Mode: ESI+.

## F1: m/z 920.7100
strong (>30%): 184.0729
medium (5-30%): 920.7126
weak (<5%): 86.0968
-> Fragments are those of a phosphatidylcholine. Mass fits PC 46:5, C54H98NO8P, as [M+H]+. Sum composition; the individual chains are not resolved. RT = 13.2 min Collision energy 25.

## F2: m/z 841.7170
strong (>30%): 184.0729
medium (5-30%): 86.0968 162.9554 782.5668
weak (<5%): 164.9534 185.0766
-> SM 44:2;O2, C49H97N2O6P, [M+H]+; sphingomyelin by its class-specific fragments. RT = 13.3 min Collision energy 25.

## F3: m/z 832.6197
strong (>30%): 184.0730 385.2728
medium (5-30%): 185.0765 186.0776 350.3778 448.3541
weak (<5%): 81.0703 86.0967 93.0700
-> The ion is C49H87NO7P+. Likely class: Glycerophospholipids. Confidence 0.96. RT = 13.3 min Collision energy 25.

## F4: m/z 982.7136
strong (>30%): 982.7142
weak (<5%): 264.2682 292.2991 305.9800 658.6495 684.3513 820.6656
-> Lipid Hex2Cer 41:1;O2 (C53H101NO13, [M+Na]+); chains and positions are not fixed. Another ion of the same compound would help confirm this. Confidence 0.93. RT = 13.3 min Collision energy 25.

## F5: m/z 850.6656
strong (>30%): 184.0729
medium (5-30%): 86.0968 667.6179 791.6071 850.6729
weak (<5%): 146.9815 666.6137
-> Lipid PC O-42:5 (C50H92NO7P, [M+H]+); chains and positions are not fixed. Confidence 0.95. RT = 13.3 min Collision energy 25.

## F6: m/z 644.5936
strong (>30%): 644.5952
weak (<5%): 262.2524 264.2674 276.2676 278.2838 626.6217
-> Lipid Cer 40:1;O2 (C40H79NO3, [M+Na]+); chains and positions are not fixed. Another ion of the same compound would help confirm this. Confidence 0.92. RT = 13.4 min Collision energy 25.

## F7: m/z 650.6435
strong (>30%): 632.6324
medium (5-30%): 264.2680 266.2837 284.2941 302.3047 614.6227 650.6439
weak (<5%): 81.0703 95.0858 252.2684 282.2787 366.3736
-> Ion C42H84NO3+, likely [M+H]+ of C42H83NO3; structure open. Likely class: Sphingolipids. Confidence 0.98. RT = 13.4 min Collision energy 25.

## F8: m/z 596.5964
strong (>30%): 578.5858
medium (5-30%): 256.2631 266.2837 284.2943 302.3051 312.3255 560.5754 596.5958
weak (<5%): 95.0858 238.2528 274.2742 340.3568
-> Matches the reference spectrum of Cer 38:0;O2: C38H77NO3, ion [M+H]+. Sum composition; the individual chains are not resolved. Compound class: ceramide. RT = 13.4 min Collision energy 25.

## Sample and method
Species: Homo sapiens
Acquired on: ABI Sciex 6600 TripleTOF
Sample: material: Cultured cells; genotype: circLARP2 knockout; strain: PLC/PRF/5 (PLC) hepatocellular carcinoma cell line; chromatography: HILIC; ACQUITY UPLC BEH Amide (100 x 2.1mm,1.7um)
Dataset: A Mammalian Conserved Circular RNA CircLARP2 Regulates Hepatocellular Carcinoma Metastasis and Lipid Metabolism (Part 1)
